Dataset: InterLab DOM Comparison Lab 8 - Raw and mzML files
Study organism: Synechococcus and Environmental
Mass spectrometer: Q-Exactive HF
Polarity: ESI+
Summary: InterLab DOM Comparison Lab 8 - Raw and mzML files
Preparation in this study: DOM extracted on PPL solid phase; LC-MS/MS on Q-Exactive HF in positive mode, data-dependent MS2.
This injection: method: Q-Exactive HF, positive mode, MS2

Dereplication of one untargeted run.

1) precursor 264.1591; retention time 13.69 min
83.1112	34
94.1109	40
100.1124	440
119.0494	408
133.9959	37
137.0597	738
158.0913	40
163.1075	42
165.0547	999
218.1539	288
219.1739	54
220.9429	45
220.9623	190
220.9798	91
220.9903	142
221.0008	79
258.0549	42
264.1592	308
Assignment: C15H22NO3+; most likely C15H21NO3 as [M+H]+. No structure assigned. Likely class: Carboxylic acids and derivatives. Estimated probability 0.96.
Ranked candidates for C15H21NO3 [M+H]+: 2-(cyclohexylamino)-2-(4-hydroxyphenyl)propanoic acid, CC(NC1CCCCC1)(C(=O)O)c1ccc(O)cc1, p=0.21; other, p=0.79
Annotated peaks: 264.1592: C15H22NO3+ (precursor); 218.1539: C14H20NO+ (loss of CH2O2); 165.0547: C9H9O3+ (loss of C6H13N); 137.0597: C8H9O2+ (loss of C7H13NO); 119.0494: C8H7O+ (loss of C7H15NO2); 100.1124: C6H14N+ (loss of C9H8O3)

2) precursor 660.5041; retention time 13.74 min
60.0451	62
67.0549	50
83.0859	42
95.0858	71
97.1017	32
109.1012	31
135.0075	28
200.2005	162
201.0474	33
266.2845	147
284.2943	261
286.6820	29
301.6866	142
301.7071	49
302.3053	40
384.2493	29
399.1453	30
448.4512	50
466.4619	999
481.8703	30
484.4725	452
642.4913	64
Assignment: C36H70NO9+; most likely C36H69NO9 as [M+H]+. No structure assigned. Likely class: Sphingolipids. Estimated probability 0.97.
Ranked candidates for C36H69NO9 [M+H]+: CCCCCCCCCCCCCCCC(O)C(COC1OC(C(=O)O)C(O)C(O)C1O)NC(=O)CCCCCCCCCCC (in silico), p=0.20; other, p=0.80
Annotated peaks: 484.4725: C30H62NO3+ (loss of C6H8O6); 466.4619: C30H60NO2+ (loss of C6H10O7); 448.4512: C30H58NO+; 302.3053: C18H40NO2+; 284.2943: C18H38NO+; 266.2845: C18H36N+; 200.2005: C12H26NO+; 95.0858: C7H11+; 83.0859: C6H11+; 67.0549: C5H7+; 60.0451: C2H6NO+

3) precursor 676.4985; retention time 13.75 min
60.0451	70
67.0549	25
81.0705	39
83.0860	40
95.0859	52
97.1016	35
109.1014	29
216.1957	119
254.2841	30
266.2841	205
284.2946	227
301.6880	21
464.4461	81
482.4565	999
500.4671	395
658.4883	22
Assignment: C36H70NO10+; most likely C36H69NO10 as [M+H]+. No structure assigned. Estimated probability 0.96.
Ranked candidates for C36H69NO10 [M+H]+: CCCCCCCCCCCCCCCC(O)C(COC1OC(C(=O)O)C(O)C(O)C1O)NC(=O)C(O)CCCCCCCCCC (in silico), p=0.19; other, p=0.81
Annotated peaks: 500.4671: C30H62NO4+ (loss of C6H8O6); 482.4565: C30H60NO3+ (loss of C6H10O7); 464.4461: C30H58NO2+; 284.2946: C18H38NO+; 266.2841: C18H36N+; 216.1957: C12H26NO2+; 95.0859: C7H11+; 83.0860: C6H11+; 60.0451: C2H6NO+

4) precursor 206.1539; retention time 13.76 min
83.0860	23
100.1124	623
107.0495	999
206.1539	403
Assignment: C13H20NO+; most likely C13H19NO as [M+H]+. No structure assigned. Likely class: Phenols. Estimated probability 0.98.
Ranked candidates for C13H19NO [M+H]+: 2-[(cyclohexylamino)methyl]phenol, Oc1ccccc1CNC1CCCCC1, p=0.46; other, p=0.54
Annotated peaks: 206.1539: C13H20NO+ (precursor); 107.0495: C7H7O+ (loss of C6H13N); 100.1124: C6H14N+ (loss of C7H6O)

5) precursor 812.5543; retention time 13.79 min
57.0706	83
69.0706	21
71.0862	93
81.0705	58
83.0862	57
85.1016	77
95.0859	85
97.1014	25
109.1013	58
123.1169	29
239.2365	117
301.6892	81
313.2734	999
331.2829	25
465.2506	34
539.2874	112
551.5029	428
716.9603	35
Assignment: Head-group and chain ions give sulfoquinovosyldiacylglycerol: SQDG 16:0_16:0, C41H78O12S, [M+NH4]+.
Annotated peaks: 551.5029: C35H67O4+; 313.2734: C19H37O3+; 239.2365: C16H31O+; 109.1013: C8H13+; 95.0859: C7H11+; 85.1016: C6H13+; 83.0862: C6H11+; 81.0705: C6H9+; 71.0862: C5H11+; 57.0706: C4H9+

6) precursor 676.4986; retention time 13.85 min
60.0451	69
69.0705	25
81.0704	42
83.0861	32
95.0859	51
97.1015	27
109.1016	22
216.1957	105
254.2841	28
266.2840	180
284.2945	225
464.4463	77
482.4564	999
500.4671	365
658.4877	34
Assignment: C36H70NO10+; most likely C36H69NO10 as [M+H]+. No structure assigned. Estimated probability 0.96.
Ranked candidates for C36H69NO10 [M+H]+: CCCCCCCCCCCCCCCC(O)C(COC1OC(C(=O)O)C(O)C(O)C1O)NC(=O)C(O)CCCCCCCCCC (in silico), p=0.19; other, p=0.81
Annotated peaks: 500.4671: C30H62NO4+ (loss of C6H8O6); 482.4564: C30H60NO3+ (loss of C6H10O7); 464.4463: C30H58NO2+; 284.2945: C18H38NO+; 266.2840: C18H36N+; 216.1957: C12H26NO2+; 95.0859: C7H11+; 81.0704: C6H9+; 60.0451: C2H6NO+

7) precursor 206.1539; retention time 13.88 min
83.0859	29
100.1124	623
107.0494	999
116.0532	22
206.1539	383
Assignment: C13H20NO+; most likely C13H19NO as [M+H]+. No structure assigned. Likely class: Phenols. Estimated probability 0.98.
Ranked candidates for C13H19NO [M+H]+: 2-[(cyclohexylamino)methyl]phenol, Oc1ccccc1CNC1CCCCC1, p=0.46; other, p=0.54
Annotated peaks: 206.1539: C13H20NO+ (precursor); 107.0494: C7H7O+ (loss of C6H13N); 100.1124: C6H14N+ (loss of C7H6O)

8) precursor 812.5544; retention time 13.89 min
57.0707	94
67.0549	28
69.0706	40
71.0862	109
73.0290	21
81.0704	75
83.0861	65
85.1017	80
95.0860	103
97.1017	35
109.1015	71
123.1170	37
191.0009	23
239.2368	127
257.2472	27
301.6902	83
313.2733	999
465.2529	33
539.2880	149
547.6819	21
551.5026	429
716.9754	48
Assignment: sulfoquinovosyldiacylglycerol; SQDG 16:0_16:0; C41H78O12S; [M+NH4]+.
Annotated peaks: 539.2880: C25H47O10S+; 313.2733: C19H37O3+; 239.2368: C16H31O+; 109.1015: C8H13+; 95.0860: C7H11+; 85.1017: C6H13+; 83.0861: C6H11+; 81.0704: C6H9+; 71.0862: C5H11+; 69.0706: C5H9+; 57.0707: C4H9+

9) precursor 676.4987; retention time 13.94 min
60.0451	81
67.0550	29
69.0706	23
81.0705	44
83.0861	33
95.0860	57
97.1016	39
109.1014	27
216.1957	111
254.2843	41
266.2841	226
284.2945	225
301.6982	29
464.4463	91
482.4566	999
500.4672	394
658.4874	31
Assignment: C36H70NO10+; most likely C36H69NO10 as [M+H]+. No structure assigned. Estimated probability 0.96.
Ranked candidates for C36H69NO10 [M+H]+: CCCCCCCCCCCCCCCC(O)C(COC1OC(C(=O)O)C(O)C(O)C1O)NC(=O)C(O)CCCCCCCCCC (in silico), p=0.19; other, p=0.81
Annotated peaks: 500.4672: C30H62NO4+ (loss of C6H8O6); 482.4566: C30H60NO3+ (loss of C6H10O7); 464.4463: C30H58NO2+; 284.2945: C18H38NO+; 266.2841: C18H36N+; 254.2843: C17H36N+; 216.1957: C12H26NO2+; 95.0860: C7H11+; 81.0705: C6H9+; 60.0451: C2H6NO+

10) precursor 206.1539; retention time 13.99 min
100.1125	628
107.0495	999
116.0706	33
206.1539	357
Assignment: C13H20NO+; most likely C13H19NO as [M+H]+. No structure assigned. Likely class: Phenols. Estimated probability 0.98.
Ranked candidates for C13H19NO [M+H]+: 2-[(cyclohexylamino)methyl]phenol, Oc1ccccc1CNC1CCCCC1, p=0.46; other, p=0.54
Annotated peaks: 206.1539: C13H20NO+ (precursor); 107.0495: C7H7O+ (loss of C6H13N); 100.1125: C6H14N+ (loss of C7H6O)

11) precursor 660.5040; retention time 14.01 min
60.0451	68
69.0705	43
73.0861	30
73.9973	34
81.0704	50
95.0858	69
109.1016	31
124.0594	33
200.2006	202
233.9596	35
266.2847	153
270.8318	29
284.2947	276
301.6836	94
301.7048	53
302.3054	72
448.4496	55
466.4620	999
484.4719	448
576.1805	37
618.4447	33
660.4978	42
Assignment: C36H70NO9+; most likely C36H69NO9 as [M+H]+. No structure assigned. Estimated probability 0.97.
Ranked candidates for C36H69NO9 [M+H]+: CCCCCCCCCCCCCCCC(O)C(COC1OC(C(=O)O)C(O)C(O)C1O)NC(=O)CCCCCCCCCCC (in silico), p=0.20; other, p=0.80
Annotated peaks: 660.4978: C36H70NO9+ (precursor); 484.4719: C30H62NO3+ (loss of C6H8O6); 466.4620: C30H60NO2+ (loss of C6H10O7); 302.3054: C18H40NO2+; 284.2947: C18H38NO+; 266.2847: C18H36N+; 200.2006: C12H26NO+; 95.0858: C7H11+; 81.0704: C6H9+; 69.0705: C5H9+; 60.0451: C2H6NO+

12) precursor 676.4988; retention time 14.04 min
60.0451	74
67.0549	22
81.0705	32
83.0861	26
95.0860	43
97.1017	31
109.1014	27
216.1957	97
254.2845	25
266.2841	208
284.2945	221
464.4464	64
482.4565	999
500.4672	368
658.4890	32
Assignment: C36H70NO10+; most likely C36H69NO10 as [M+H]+. No structure assigned. Estimated probability 0.96.
Ranked candidates for C36H69NO10 [M+H]+: CCCCCCCCCCCCCCCC(O)C(COC1OC(C(=O)O)C(O)C(O)C1O)NC(=O)C(O)CCCCCCCCCC (in silico), p=0.19; other, p=0.81
Annotated peaks: 500.4672: C30H62NO4+ (loss of C6H8O6); 482.4565: C30H60NO3+ (loss of C6H10O7); 464.4464: C30H58NO2+; 284.2945: C18H38NO+; 266.2841: C18H36N+; 216.1957: C12H26NO2+; 95.0860: C7H11+; 60.0451: C2H6NO+

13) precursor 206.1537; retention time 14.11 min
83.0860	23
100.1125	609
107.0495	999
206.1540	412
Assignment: C13H20NO+; most likely C13H19NO as [M+H]+. No structure assigned. Likely class: Phenols. Estimated probability 0.98.
Ranked candidates for C13H19NO [M+H]+: 2-[(cyclohexylamino)methyl]phenol, Oc1ccccc1CNC1CCCCC1, p=0.46; other, p=0.54
Annotated peaks: 206.1540: C13H20NO+ (precursor); 107.0495: C7H7O+ (loss of C6H13N); 100.1125: C6H14N+ (loss of C7H6O)

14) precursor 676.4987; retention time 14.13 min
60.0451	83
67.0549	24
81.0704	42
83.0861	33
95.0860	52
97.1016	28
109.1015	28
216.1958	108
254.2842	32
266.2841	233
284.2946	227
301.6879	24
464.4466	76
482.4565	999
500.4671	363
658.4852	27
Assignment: C36H70NO10+; most likely C36H69NO10 as [M+H]+. No structure assigned. Estimated probability 0.96.
Ranked candidates for C36H69NO10 [M+H]+: CCCCCCCCCCCCCCCC(O)C(COC1OC(C(=O)O)C(O)C(O)C1O)NC(=O)C(O)CCCCCCCCCC (in silico), p=0.19; other, p=0.81
Annotated peaks: 500.4671: C30H62NO4+ (loss of C6H8O6); 482.4565: C30H60NO3+ (loss of C6H10O7); 464.4466: C30H58NO2+; 284.2946: C18H38NO+; 266.2841: C18H36N+; 216.1958: C12H26NO2+; 95.0860: C7H11+; 81.0704: C6H9+; 60.0451: C2H6NO+

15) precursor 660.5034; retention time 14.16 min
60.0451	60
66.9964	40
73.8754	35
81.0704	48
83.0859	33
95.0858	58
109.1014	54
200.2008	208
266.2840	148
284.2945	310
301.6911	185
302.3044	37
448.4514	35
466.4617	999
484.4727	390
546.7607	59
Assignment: C36H70NO9+; most likely C36H69NO9 as [M+H]+. No structure assigned. Likely class: Sphingolipids. Estimated probability 0.98.
Ranked candidates for C36H69NO9 [M+H]+: CCCCCCCCCCCCCCCC(O)C(COC1OC(C(=O)O)C(O)C(O)C1O)NC(=O)CCCCCCCCCCC (in silico), p=0.20; other, p=0.80
Annotated peaks: 484.4727: C30H62NO3+ (loss of C6H8O6); 466.4617: C30H60NO2+ (loss of C6H10O7); 284.2945: C18H38NO+; 266.2840: C18H36N+; 200.2008: C12H26NO+; 109.1014: C8H13+; 95.0858: C7H11+; 81.0704: C6H9+; 60.0451: C2H6NO+

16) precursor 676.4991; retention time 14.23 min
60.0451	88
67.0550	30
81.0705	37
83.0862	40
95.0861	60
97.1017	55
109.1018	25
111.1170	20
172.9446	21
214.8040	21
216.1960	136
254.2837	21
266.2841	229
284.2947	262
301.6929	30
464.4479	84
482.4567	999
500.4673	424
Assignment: C36H70NO10+; most likely C36H69NO10 as [M+H]+. No structure assigned. Estimated probability 0.96.
Ranked candidates for C36H69NO10 [M+H]+: CCCCCCCCCCCCCCCC(O)C(COC1OC(C(=O)O)C(O)C(O)C1O)NC(=O)C(O)CCCCCCCCCC (in silico), p=0.19; other, p=0.81
Annotated peaks: 500.4673: C30H62NO4+ (loss of C6H8O6); 482.4567: C30H60NO3+ (loss of C6H10O7); 464.4479: C30H58NO2+; 284.2947: C18H38NO+; 266.2841: C18H36N+; 216.1960: C12H26NO2+; 97.1017: C7H13+; 95.0861: C7H11+; 60.0451: C2H6NO+

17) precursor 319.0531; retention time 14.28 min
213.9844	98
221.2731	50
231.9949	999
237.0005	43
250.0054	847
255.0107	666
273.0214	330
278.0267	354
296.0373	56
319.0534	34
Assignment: Unassigned.

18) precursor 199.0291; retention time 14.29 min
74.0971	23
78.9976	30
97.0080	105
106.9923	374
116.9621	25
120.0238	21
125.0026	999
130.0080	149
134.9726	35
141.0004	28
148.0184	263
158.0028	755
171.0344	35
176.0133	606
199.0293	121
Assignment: No confident match or formula.

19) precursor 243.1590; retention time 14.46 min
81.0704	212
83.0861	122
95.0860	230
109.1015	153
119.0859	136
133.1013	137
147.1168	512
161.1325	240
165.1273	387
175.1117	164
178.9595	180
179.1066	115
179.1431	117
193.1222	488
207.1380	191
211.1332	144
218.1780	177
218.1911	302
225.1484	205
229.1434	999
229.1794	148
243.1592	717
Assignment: C13H23O4+; most likely C13H22O4 as [M+H]+. No structure assigned. Estimated probability 0.74.
Annotated peaks: 243.1592: C13H23O4+ (precursor); 229.1434: C12H21O4+ (loss of CH2); 225.1484: C13H21O3+ (loss of H2O); 211.1332: C12H19O3+ (loss of CH4O); 207.1380: C13H19O2+ (loss of 2 H2O); 193.1222: C12H17O2+ (loss of CH6O2); 179.1431: C12H19O+ (loss of CH2O2 + H2O); 179.1066: C11H15O2+ (loss of C2H8O2); 175.1117: C12H15O+ (loss of CH8O3); 165.1273: C11H17O+ (loss of C2H6O3); 161.1325: C12H17+ (loss of CH6O4); 147.1168: C11H15+ (loss of C2H8O4); 133.1013: C10H13+ (loss of C3H10O4); 119.0859: C9H11+ (loss of C4H12O4); 109.1015: C8H13+ (loss of C5H10O4); 95.0860: C7H11+ (loss of C6H12O4); 83.0861: C6H11+ (loss of C7H12O4); 81.0704: C6H9+ (loss of C7H14O4)

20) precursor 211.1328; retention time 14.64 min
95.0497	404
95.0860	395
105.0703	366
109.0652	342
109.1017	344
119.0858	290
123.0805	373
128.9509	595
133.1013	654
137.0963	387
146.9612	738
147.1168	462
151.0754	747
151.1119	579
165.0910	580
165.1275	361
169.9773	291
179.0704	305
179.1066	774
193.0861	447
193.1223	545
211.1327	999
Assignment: Composition C12H19O3+; not identified further. Estimated probability 1.00.
Annotated peaks: 211.1327: C12H19O3+ (precursor); 193.1223: C12H17O2+ (loss of H2O); 179.1066: C11H15O2+ (loss of CH4O); 165.1275: C11H17O+ (loss of CH2O2); 165.0910: C10H13O2+ (loss of C2H6O); 151.1119: C10H15O+ (loss of C2H4O2); 151.0754: C9H11O2+ (loss of C3H8O); 147.1168: C11H15+ (loss of CH2O2 + H2O); 137.0963: C9H13O+ (loss of C3H6O2); 133.1013: C10H13+ (loss of C2H6O3); 123.0805: C8H11O+ (loss of C4H8O2); 119.0858: C9H11+ (loss of C3H8O3); 109.1017: C8H13+ (loss of C4H6O3); 109.0652: C7H9O+ (loss of C5H10O2); 105.0703: C8H9+ (loss of C4H10O3); 95.0860: C7H11+ (loss of C5H8O3); 95.0497: C6H7O+ (loss of C6H12O2)

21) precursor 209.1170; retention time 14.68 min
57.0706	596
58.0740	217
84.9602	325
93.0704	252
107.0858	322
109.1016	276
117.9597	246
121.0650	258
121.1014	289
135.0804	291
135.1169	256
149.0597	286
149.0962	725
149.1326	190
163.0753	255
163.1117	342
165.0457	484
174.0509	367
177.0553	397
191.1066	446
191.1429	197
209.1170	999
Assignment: Composition C12H17O3+; not identified further. Estimated probability 0.99.
Annotated peaks: 209.1170: C12H17O3+ (precursor); 191.1066: C12H15O2+ (loss of H2O); 163.1117: C11H15O+ (loss of CH2O2); 163.0753: C10H11O2+ (loss of C2H6O); 149.0962: C10H13O+ (loss of C2H4O2); 149.0597: C9H9O2+ (loss of C3H8O); 135.1169: C10H15+ (loss of C2H2O3); 135.0804: C9H11O+ (loss of C3H6O2); 121.1014: C9H13+ (loss of C3H4O3); 121.0650: C8H9O+ (loss of C4H8O2); 109.1016: C8H13+ (loss of C4H4O3); 107.0858: C8H11+ (loss of C4H6O3); 93.0704: C7H9+ (loss of C5H8O3); 57.0706: C4H9+ (loss of C8H8O3)

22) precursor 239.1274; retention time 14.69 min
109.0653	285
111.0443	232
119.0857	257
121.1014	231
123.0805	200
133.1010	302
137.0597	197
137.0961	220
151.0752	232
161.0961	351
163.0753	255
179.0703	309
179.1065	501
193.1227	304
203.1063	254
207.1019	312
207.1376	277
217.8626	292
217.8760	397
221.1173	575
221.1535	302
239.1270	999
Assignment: Composition C13H19O4+; not identified further. Estimated probability 1.00.
Annotated peaks: 239.1270: C13H19O4+ (precursor); 221.1173: C13H17O3+ (loss of H2O); 207.1019: C12H15O3+ (loss of CH4O); 203.1063: C13H15O2+ (loss of 2 H2O); 193.1227: C12H17O2+ (loss of CH2O2); 179.1065: C11H15O2+ (loss of C2H4O2); 179.0703: C10H11O3+ (loss of C3H8O); 163.0753: C10H11O2+ (loss of C3H8O2); 161.0961: C11H13O+ (loss of C2H6O3); 151.0752: C9H11O2+ (loss of C4H8O2); 137.0961: C9H13O+ (loss of C4H6O3); 137.0597: C8H9O2+ (loss of C5H10O2); 133.1010: C10H13+ (loss of C3H6O4); 123.0805: C8H11O+ (loss of C5H8O3); 121.1014: C9H13+ (loss of C4H6O4); 119.0857: C9H11+ (loss of C4H8O4); 111.0443: C6H7O2+ (loss of C7H12O2); 109.0653: C7H9O+ (loss of C6H10O3)

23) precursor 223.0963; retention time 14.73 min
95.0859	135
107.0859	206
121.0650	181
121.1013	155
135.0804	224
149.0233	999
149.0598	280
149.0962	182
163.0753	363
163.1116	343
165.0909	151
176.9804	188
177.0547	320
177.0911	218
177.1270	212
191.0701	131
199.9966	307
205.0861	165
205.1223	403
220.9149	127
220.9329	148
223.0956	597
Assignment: C12H15O4+; most likely C12H14O4 as [M+H]+. No structure assigned. Estimated probability 1.00.
Ranked candidates for C12H14O4 [M+H]+: Diethyl phthalate, CCOC(=O)c1ccccc1C(=O)OCC, p=0.44; Cc1cc2c(cc1O)CC(C(C)C(=O)O)O2, p=0.04; Monobutyl phthalate, CCCCOC(=O)c1ccccc1C(=O)O, p=0.04; other, p=0.48
Annotated peaks: 223.0956: C12H15O4+ (precursor); 205.0861: C12H13O3+ (loss of H2O); 191.0701: C11H11O3+ (loss of CH4O); 177.0911: C11H13O2+ (loss of CH2O2); 177.0547: C10H9O3+ (loss of C2H6O); 165.0909: C10H13O2+ (loss of C2H2O2); 163.0753: C10H11O2+ (loss of C2H4O2); 149.0962: C10H13O+ (loss of C2H2O3); 149.0598: C9H9O2+ (loss of C3H6O2); 149.0233: C8H5O3+ (loss of C4H10O); 135.0804: C9H11O+ (loss of C3H4O3); 121.1013: C9H13+ (loss of C3H2O4); 121.0650: C8H9O+ (loss of C4H6O3); 107.0859: C8H11+ (loss of C4H4O4); 95.0859: C7H11+ (loss of C5H4O4)

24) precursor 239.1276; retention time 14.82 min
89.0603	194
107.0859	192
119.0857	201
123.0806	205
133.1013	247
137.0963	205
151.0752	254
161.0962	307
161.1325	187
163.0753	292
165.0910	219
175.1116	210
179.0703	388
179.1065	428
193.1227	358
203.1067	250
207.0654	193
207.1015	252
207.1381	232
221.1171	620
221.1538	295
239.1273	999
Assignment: Composition C13H19O4+; not identified further. Estimated probability 1.00.
Annotated peaks: 239.1273: C13H19O4+ (precursor); 221.1171: C13H17O3+ (loss of H2O); 207.1015: C12H15O3+ (loss of CH4O); 203.1067: C13H15O2+ (loss of 2 H2O); 193.1227: C12H17O2+ (loss of CH2O2); 179.1065: C11H15O2+ (loss of C2H4O2); 179.0703: C10H11O3+ (loss of C3H8O); 175.1116: C12H15O+ (loss of CH2O2 + H2O); 165.0910: C10H13O2+ (loss of C3H6O2); 163.0753: C10H11O2+ (loss of C3H8O2); 161.1325: C12H17+ (loss of CH2O4); 161.0962: C11H13O+ (loss of C2H6O3); 151.0752: C9H11O2+ (loss of C4H8O2); 137.0963: C9H13O+ (loss of C4H6O3); 133.1013: C10H13+ (loss of C3H6O4); 123.0806: C8H11O+ (loss of C5H8O3); 119.0857: C9H11+ (loss of C4H8O4); 107.0859: C8H11+ (loss of C5H8O4); 89.0603: C4H9O2+ (loss of C9H10O2)

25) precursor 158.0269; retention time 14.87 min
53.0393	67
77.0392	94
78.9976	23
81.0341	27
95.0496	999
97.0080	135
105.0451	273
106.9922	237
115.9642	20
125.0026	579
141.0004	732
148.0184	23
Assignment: Composition C6H8NO2S+; not identified further. Estimated probability 1.00.
Annotated peaks: 141.0004: C6H5O2S+ (loss of NH3); 95.0496: C6H7O+ (loss of HNOS); 77.0392: C6H5+ (loss of H3NO2S); 53.0393: C4H5+ (loss of C2H3NO2S)
